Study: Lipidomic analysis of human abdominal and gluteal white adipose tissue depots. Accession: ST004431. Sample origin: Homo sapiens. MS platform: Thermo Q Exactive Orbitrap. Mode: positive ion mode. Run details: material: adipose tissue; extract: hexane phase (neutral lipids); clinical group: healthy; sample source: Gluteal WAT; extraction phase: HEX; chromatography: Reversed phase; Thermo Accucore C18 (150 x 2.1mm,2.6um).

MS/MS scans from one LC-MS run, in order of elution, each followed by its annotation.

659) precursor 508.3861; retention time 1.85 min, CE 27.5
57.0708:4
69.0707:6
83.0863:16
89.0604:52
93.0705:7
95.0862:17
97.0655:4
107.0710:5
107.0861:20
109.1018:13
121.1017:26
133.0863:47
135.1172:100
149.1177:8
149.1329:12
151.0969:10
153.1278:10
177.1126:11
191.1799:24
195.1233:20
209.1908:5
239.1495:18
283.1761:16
Ion C26H54NO8+, likely [M+NH4]+ of C26H50O8; structure open.
Peak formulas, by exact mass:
283.1761: C12H27O7+
239.1495: C10H23O6+
209.1908: C14H25O+
195.1233: C8H19O5+
191.1799: C14H23+
177.1126: C8H17O4+
153.1278: C10H17O+
151.0969: C6H15O4+
133.0863: C6H13O3+
109.1018: C8H13+
107.0861: C8H11+
107.0710: C4H11O3+
97.0655: C6H9O+
95.0862: C7H11+
93.0705: C7H9+
89.0604: C4H9O2+
83.0863: C6H11+
69.0707: C5H9+
57.0708: C4H9+

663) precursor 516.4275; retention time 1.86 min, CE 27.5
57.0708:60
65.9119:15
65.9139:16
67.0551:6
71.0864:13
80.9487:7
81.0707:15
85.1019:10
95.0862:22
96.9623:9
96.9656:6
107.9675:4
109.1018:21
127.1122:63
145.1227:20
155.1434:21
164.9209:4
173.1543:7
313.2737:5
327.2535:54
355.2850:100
Ion C29H58NO6+, likely [M+NH4]+ of C29H54O6; structure open. Likely class: Glycerolipids.
Peak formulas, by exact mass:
355.2850: C21H39O4+ (loss of C8H19NO2)
173.1543: C10H21O2+
155.1434: C10H19O+
145.1227: C8H17O2+
127.1122: C8H15O+
109.1018: C8H13+
95.0862: C7H11+
85.1019: C6H13+
81.0707: C6H9+
71.0864: C5H11+
67.0551: C5H7+
57.0708: C4H9+

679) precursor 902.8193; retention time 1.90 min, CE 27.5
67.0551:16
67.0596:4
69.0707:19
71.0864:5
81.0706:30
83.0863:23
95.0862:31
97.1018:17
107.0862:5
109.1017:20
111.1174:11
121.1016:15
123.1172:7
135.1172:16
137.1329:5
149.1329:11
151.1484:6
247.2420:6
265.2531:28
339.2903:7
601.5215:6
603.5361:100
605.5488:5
triacylglycerol; TG 54:3; C57H104O6; [M+NH4]+.
Peak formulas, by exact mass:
603.5361: C39H71O4+
601.5215: C39H69O4+
339.2903: C21H39O3+
265.2531: C18H33O+
151.1484: C11H19+
137.1329: C10H17+
111.1174: C8H15+
109.1017: C8H13+
107.0862: C8H11+
97.1018: C7H13+
95.0862: C7H11+
83.0863: C6H11+
81.0706: C6H9+
71.0864: C5H11+
69.0707: C5H9+
67.0551: C5H7+

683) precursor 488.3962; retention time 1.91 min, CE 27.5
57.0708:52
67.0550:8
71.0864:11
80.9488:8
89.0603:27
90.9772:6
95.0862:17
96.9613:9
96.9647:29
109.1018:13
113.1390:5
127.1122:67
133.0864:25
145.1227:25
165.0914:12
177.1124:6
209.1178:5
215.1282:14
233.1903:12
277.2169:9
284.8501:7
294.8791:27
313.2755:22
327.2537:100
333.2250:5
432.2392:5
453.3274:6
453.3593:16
Ion formula probably C27H54NO6+.
Peak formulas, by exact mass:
453.3593: C27H49O5+ (loss of H2O + NH3)
327.2537: C19H35O4+ (loss of C8H19NO2)
313.2755: C19H37O3+ (loss of C8H17NO3)
233.1903: C16H25O+
215.1282: C11H19O4+
209.1178: C12H17O3+
165.0914: C10H13O2+
145.1227: C8H17O2+
127.1122: C8H15O+
109.1018: C8H13+
95.0862: C7H11+
71.0864: C5H11+
67.0550: C5H7+
57.0708: C4H9+

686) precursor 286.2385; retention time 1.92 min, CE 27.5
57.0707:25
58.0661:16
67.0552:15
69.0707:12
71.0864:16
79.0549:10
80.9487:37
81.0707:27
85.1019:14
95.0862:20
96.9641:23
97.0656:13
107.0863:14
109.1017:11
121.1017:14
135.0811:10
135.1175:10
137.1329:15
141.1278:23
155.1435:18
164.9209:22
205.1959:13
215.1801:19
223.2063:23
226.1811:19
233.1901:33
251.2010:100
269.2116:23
Ion C16H32NO3+, likely [M+NH4]+ of C16H28O3; structure open.
Peak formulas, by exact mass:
269.2116: C16H29O3+ (loss of NH3)
251.2010: C16H27O2+ (loss of H2O + NH3)
226.1811: C13H24NO2+ (loss of C3H8O)
223.2063: C15H27O+ (loss of CH5NO2)
215.1801: C16H23+ (loss of H9NO3)
205.1959: C15H25+ (loss of CH7NO3)
155.1435: C10H19O+ (loss of C6H13NO2)
141.1278: C9H17O+ (loss of C7H15NO2)
137.1329: C10H17+ (loss of C6H15NO3)
135.0811: C9H11O+ (loss of C7H21NO2)
109.1017: C8H13+ (loss of C8H19NO3)
107.0863: C8H11+ (loss of C8H21NO3)
97.0656: C6H9O+ (loss of C10H23NO2)
95.0862: C7H11+ (loss of C9H21NO3)
85.1019: C6H13+
81.0707: C6H9+
79.0549: C6H7+
71.0864: C5H11+
69.0707: C5H9+
67.0552: C5H7+
57.0707: C4H9+

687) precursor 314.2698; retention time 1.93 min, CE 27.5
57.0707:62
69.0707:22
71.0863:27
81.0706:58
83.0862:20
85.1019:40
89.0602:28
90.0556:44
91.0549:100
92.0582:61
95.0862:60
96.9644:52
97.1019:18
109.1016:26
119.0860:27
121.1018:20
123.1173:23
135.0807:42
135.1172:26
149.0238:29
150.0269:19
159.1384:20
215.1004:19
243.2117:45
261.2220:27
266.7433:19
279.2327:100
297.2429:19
Composition C18H36NO3+; not identified further.
Peak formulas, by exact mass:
279.2327: C18H31O2+ (loss of H2O + NH3)
261.2220: C18H29O+ (loss of 2 H2O + NH3)
243.2117: C18H27+ (loss of H9NO3)
159.1384: C9H19O2+ (loss of C9H17NO)
135.0807: C9H11O+ (loss of C9H25NO2)
119.0860: C9H11+ (loss of C9H25NO3)
109.1016: C8H13+
97.1019: C7H13+
95.0862: C7H11+
91.0549: C7H7+
85.1019: C6H13+
83.0862: C6H11+
81.0706: C6H9+
71.0863: C5H11+
69.0707: C5H9+
57.0707: C4H9+

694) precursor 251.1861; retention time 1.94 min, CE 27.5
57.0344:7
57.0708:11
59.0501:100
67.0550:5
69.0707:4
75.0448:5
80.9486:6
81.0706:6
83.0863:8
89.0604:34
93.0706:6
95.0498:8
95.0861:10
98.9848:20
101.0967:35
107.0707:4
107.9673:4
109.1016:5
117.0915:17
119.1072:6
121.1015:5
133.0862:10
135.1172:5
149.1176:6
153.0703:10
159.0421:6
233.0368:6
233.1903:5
Ion C12H27O5+, likely [M+H]+ of C12H26O5; structure open.
Peak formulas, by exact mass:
133.0862: C6H13O3+ (loss of C6H14O2)
119.1072: C6H15O2+ (loss of C6H12O3)
117.0915: C6H13O2+ (loss of C6H14O3)
109.1016: C8H13+ (loss of C4H14O5)
107.0707: C4H11O3+ (loss of C8H16O2)
101.0967: C6H13O+ (loss of C6H14O4)
95.0861: C7H11+ (loss of C5H16O5)
95.0498: C6H7O+ (loss of C6H20O4)
93.0706: C7H9+ (loss of C5H18O5)
89.0604: C4H9O2+ (loss of C8H18O3)
83.0863: C6H11+ (loss of C6H16O5)
81.0706: C6H9+ (loss of C6H18O5)
75.0448: C3H7O2+ (loss of C9H20O3)
69.0707: C5H9+ (loss of C7H18O5)
67.0550: C5H7+ (loss of C7H20O5)
59.0501: C3H7O+ (loss of C9H20O4)
57.0708: C4H9+ (loss of C8H18O5)
57.0344: C3H5O+ (loss of C9H22O4)

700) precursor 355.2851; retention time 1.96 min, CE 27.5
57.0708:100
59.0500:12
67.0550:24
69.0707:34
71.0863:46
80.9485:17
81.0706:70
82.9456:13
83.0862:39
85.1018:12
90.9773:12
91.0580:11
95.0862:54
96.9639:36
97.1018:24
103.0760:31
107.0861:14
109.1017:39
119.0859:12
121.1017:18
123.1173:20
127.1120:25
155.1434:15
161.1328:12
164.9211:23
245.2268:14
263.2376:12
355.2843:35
Composition C21H39O4+; not identified further.
Peak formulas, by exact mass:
355.2843: precursor
263.2376: C18H31O+ (loss of C3H8O3)
245.2268: C18H29+ (loss of C3H10O4)
161.1328: C12H17+ (loss of C9H22O4)
155.1434: C10H19O+
127.1120: C8H15O+
119.0859: C9H11+
109.1017: C8H13+
107.0861: C8H11+
103.0760: C5H11O2+
97.1018: C7H13+
95.0862: C7H11+
85.1018: C6H13+
83.0862: C6H11+
81.0706: C6H9+
71.0863: C5H11+
69.0707: C5H9+
67.0550: C5H7+
59.0500: C3H7O+
57.0708: C4H9+

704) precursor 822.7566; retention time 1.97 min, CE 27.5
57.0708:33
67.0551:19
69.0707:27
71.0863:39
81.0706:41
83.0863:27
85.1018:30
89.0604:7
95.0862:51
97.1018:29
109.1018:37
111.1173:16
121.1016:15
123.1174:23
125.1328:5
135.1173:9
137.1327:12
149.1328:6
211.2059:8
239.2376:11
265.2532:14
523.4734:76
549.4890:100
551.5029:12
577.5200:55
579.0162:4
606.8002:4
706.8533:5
triacylglycerol; TG 48:1; C51H96O6; [M+NH4]+.
Peak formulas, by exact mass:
577.5200: C37H69O4+
549.4890: C35H65O4+
523.4734: C33H63O4+
265.2532: C18H33O+
239.2376: C16H31O+
211.2059: C14H27O+
137.1327: C10H17+
125.1328: C9H17+
111.1173: C8H15+
109.1018: C8H13+
97.1018: C7H13+
95.0862: C7H11+
85.1018: C6H13+
83.0863: C6H11+
81.0706: C6H9+
71.0863: C5H11+
69.0707: C5H9+
67.0551: C5H7+
57.0708: C4H9+

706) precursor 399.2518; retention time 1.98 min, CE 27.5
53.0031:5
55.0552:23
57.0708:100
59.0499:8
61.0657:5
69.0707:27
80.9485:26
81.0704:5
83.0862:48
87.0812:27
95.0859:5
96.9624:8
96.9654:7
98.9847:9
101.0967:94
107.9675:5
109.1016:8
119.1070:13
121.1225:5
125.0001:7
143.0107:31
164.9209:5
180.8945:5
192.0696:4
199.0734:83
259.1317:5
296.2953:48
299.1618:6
C18H39O7P, [M+H]+: Tri(butoxyethyl)phosphate or an isomer (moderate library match). CCCCOCCOP(=O)(OCCOCCCC)OCCOCCCC. Class: Organic phosphoric acids and derivatives.
Peak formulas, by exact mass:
199.0734: C6H16O5P+
143.0107: C2H8O5P+
125.0001: C2H6O4P+
101.0967: C6H13O+
98.9847: H4O4P+
83.0862: C6H11+
59.0499: C3H7O+
57.0708: C4H9+
55.0552: C4H7+
53.0031: C3HO+

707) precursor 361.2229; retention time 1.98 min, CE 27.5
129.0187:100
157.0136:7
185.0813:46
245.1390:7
Neutral formula C18H32O7 ([M+H]+); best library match Tributyl citrate, SMILES CCCCOC(=O)CC(O)(CC(=O)OCCCC)C(=O)OCCCC. Belongs to Organic acids and derivatives / Carboxylic acids and derivatives.
Peak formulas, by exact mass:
185.0813: C9H13O4+ (loss of C9H20O3)
157.0136: C6H5O5+
129.0187: C5H5O4+

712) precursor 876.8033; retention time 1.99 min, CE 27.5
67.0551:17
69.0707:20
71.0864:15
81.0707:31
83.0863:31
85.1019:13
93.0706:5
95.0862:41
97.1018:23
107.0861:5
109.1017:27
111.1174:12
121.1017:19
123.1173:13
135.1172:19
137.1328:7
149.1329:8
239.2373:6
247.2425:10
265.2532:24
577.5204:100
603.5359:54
Level 3: TG 52:2 | C55H102O6 | [M+NH4]+.
Peak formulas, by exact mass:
603.5359: C39H71O4+
577.5204: C37H69O4+
265.2532: C18H33O+
247.2425: C18H31+
137.1328: C10H17+
111.1174: C8H15+
109.1017: C8H13+
107.0861: C8H11+
97.1018: C7H13+
95.0862: C7H11+
93.0706: C7H9+
85.1019: C6H13+
83.0863: C6H11+
81.0707: C6H9+
71.0864: C5H11+
69.0707: C5H9+
67.0551: C5H7+

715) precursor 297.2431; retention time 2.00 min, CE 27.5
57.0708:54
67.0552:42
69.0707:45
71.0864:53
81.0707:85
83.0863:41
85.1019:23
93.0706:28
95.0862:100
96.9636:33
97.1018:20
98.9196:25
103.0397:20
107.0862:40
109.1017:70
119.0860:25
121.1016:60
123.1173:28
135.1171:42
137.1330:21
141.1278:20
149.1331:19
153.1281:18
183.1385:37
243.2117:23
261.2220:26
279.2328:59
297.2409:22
Composition C18H33O3+; not identified further.
Peak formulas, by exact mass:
297.2409: precursor
279.2328: C18H31O2+ (loss of H2O)
261.2220: C18H29O+ (loss of 2 H2O)
243.2117: C18H27+ (loss of 3 H2O)
183.1385: C11H19O2+ (loss of C7H14O)
153.1281: C10H17O+ (loss of C8H16O2)
141.1278: C9H17O+ (loss of C9H16O2)
137.1330: C10H17+ (loss of C8H16O3)
119.0860: C9H11+ (loss of C9H22O3)
109.1017: C8H13+ (loss of C10H20O3)
107.0862: C8H11+ (loss of C10H22O3)
103.0397: C4H7O3+ (loss of C14H26)
97.1018: C7H13+
95.0862: C7H11+
93.0706: C7H9+
85.1019: C6H13+
83.0863: C6H11+
81.0707: C6H9+
71.0864: C5H11+
69.0707: C5H9+
67.0552: C5H7+
57.0708: C4H9+

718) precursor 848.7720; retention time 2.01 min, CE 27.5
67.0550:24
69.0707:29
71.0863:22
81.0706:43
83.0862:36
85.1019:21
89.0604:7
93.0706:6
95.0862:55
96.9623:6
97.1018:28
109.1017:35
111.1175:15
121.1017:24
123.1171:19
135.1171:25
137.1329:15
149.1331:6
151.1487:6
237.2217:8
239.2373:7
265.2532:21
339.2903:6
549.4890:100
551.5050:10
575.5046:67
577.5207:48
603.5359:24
triacylglycerol; TG 50:2; C53H98O6; [M+NH4]+. Only the total of carbons and double bonds is known.
Peak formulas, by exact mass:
603.5359: C39H71O4+
577.5207: C37H69O4+
575.5046: C37H67O4+
551.5050: C35H67O4+
549.4890: C35H65O4+
339.2903: C21H39O3+
265.2532: C18H33O+
239.2373: C16H31O+
237.2217: C16H29O+
151.1487: C11H19+
137.1329: C10H17+
111.1175: C8H15+
109.1017: C8H13+
97.1018: C7H13+
95.0862: C7H11+
93.0706: C7H9+
85.1019: C6H13+
83.0862: C6H11+
81.0706: C6H9+
71.0863: C5H11+
69.0707: C5H9+
67.0550: C5H7+

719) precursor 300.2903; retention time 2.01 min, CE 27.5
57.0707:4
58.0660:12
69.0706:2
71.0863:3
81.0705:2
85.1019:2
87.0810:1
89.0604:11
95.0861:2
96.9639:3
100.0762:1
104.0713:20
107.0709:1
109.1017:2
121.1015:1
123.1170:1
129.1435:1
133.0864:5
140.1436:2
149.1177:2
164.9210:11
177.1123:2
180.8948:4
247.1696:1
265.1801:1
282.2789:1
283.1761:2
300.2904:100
Composition C18H38NO2+; not identified further.
Peak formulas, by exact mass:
300.2904: precursor
140.1436: C9H18N+ (loss of C9H20O2)
109.1017: C8H13+ (loss of C10H25NO2)
104.0713: C4H10NO2+ (loss of C14H28)
100.0762: C5H10NO+
95.0861: C7H11+
87.0810: C5H11O+
85.1019: C6H13+
81.0705: C6H9+
71.0863: C5H11+
69.0706: C5H9+
58.0660: C3H8N+
57.0707: C4H9+

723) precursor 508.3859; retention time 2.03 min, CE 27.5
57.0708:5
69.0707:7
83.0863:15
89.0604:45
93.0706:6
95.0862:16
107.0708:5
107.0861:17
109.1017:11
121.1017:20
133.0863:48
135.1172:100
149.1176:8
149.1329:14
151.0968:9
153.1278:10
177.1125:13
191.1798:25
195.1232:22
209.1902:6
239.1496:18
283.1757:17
Ion C26H54NO8+, likely [M+NH4]+ of C26H50O8; structure open.
Peak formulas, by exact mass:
283.1757: C12H27O7+
239.1496: C10H23O6+
209.1902: C14H25O+
195.1232: C8H19O5+
191.1798: C14H23+
177.1125: C8H17O4+
153.1278: C10H17O+
151.0968: C6H15O4+
133.0863: C6H13O3+
109.1017: C8H13+
107.0861: C8H11+
107.0708: C4H11O3+
95.0862: C7H11+
93.0706: C7H9+
89.0604: C4H9O2+
83.0863: C6H11+
69.0707: C5H9+
57.0708: C4H9+

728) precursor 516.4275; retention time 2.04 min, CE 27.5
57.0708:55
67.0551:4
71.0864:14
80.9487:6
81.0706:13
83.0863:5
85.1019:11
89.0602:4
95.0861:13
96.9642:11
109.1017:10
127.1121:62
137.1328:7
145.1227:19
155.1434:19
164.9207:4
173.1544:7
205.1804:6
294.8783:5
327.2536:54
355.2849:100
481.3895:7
Ion C29H58NO6+, likely [M+NH4]+ of C29H54O6; structure open. Likely class: Glycerolipids.
Peak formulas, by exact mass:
355.2849: C21H39O4+ (loss of C8H19NO2)
327.2536: C19H35O4+ (loss of C10H23NO2)
205.1804: C11H25O3+
173.1544: C10H21O2+
155.1434: C10H19O+
145.1227: C8H17O2+
137.1328: C10H17+
127.1121: C8H15O+
109.1017: C8H13+
95.0861: C7H11+
85.1019: C6H13+
83.0863: C6H11+
81.0706: C6H9+
71.0864: C5H11+
67.0551: C5H7+
57.0708: C4H9+

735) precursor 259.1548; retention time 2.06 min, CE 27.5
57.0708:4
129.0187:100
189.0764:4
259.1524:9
Ion C13H23O5+, likely [M+H]+ of C13H22O5; structure open. Likely class: Keto acids and derivatives.
Structure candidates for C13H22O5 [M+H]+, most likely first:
bis(2-methylpropyl) 3-oxopentanedioate, CC(C)COC(=O)CC(=O)CC(=O)OCC(C)C (0.09)
dibutyl 3-oxopentanedioate, CCCCOC(=O)CC(=O)CC(=O)OCCCC (0.08)
dibutyl 2-acetylpropanedioate, CCCCOC(=O)C(C(C)=O)C(=O)OCCCC (0.06)
bis(2-methylpropyl) 2-acetylpropanedioate, CC(=O)C(C(=O)OCC(C)C)C(=O)OCC(C)C (0.05)
other (0.72)
Peak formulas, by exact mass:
259.1524: precursor
189.0764: C8H13O5+ (loss of C5H10)
129.0187: C5H5O4+ (loss of C8H18O)
57.0708: C4H9+

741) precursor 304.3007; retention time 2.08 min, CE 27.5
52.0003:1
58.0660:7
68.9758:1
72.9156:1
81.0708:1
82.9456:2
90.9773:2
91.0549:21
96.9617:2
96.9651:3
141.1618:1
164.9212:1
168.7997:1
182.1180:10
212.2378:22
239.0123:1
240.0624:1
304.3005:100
Benzododecinium, CCCCCCCCCCCC[N+](C)(C)Cc1ccccc1 or a close isomer (C21H38N, [M]+). Likely class: Benzene and substituted derivatives.
Structure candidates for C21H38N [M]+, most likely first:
Benzododecinium, CCCCCCCCCCCC[N+](C)(C)Cc1ccccc1 (0.97)
other (0.03)
Peak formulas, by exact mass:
304.3005: precursor
212.2378: C14H30N+ (loss of C7H8)
91.0549: C7H7+
81.0708: C6H9+
58.0660: C3H8N+

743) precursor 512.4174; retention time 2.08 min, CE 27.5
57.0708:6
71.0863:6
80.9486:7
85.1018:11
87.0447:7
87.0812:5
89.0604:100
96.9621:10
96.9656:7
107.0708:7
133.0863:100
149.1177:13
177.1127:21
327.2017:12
Ion C26H58NO8+, likely [M+NH4]+ of C26H54O8; structure open. Likely class: Organooxygen compounds.
Structure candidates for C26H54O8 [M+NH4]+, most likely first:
Dodecylheptaglycol, CCCCCCCCCCCCOCCOCCOCCOCCOCCOCCOCCO (0.17)
CCCCCCCCCCC(C)OCCOCCOCCOCCOCCOCCOCCO (in silico) (0.04)
other (0.79)
Peak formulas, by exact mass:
177.1127: C8H17O4+
133.0863: C6H13O3+
107.0708: C4H11O3+
89.0604: C4H9O2+
87.0812: C5H11O+
87.0447: C4H7O2+
85.1018: C6H13+
71.0863: C5H11+
57.0708: C4H9+

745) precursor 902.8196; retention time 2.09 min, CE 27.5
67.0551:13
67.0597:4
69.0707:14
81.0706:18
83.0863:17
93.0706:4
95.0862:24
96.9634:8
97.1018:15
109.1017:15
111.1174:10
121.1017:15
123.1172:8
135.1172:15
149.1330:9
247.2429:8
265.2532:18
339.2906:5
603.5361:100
Lipid: TG 54:3 (C57H104O6, [M+NH4]+).
Peak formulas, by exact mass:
603.5361: C39H71O4+
339.2906: C21H39O3+
265.2532: C18H33O+
247.2429: C18H31+
111.1174: C8H15+
109.1017: C8H13+
97.1018: C7H13+
95.0862: C7H11+
93.0706: C7H9+
83.0863: C6H11+
81.0706: C6H9+
69.0707: C5H9+
67.0551: C5H7+

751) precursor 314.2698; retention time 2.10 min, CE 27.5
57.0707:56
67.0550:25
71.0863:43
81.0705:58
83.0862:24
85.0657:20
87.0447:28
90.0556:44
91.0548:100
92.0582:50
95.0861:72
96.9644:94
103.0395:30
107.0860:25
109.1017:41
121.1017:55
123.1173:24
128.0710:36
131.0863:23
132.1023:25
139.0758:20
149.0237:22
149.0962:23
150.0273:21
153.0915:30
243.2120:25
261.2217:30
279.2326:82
Composition C18H36NO3+; not identified further.
Peak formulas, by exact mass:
279.2326: C18H31O2+ (loss of H2O + NH3)
243.2120: C18H27+ (loss of H9NO3)
153.0915: C9H13O2+ (loss of C9H23NO)
149.0962: C10H13O+ (loss of C8H23NO2)
139.0758: C8H11O2+ (loss of C10H25NO)
131.0863: C10H11+ (loss of C8H25NO3)
109.1017: C8H13+
107.0860: C8H11+
103.0395: C4H7O3+
95.0861: C7H11+
91.0548: C7H7+
87.0447: C4H7O2+
85.0657: C5H9O+
83.0862: C6H11+
81.0705: C6H9+
71.0863: C5H11+
67.0550: C5H7+
57.0707: C4H9+
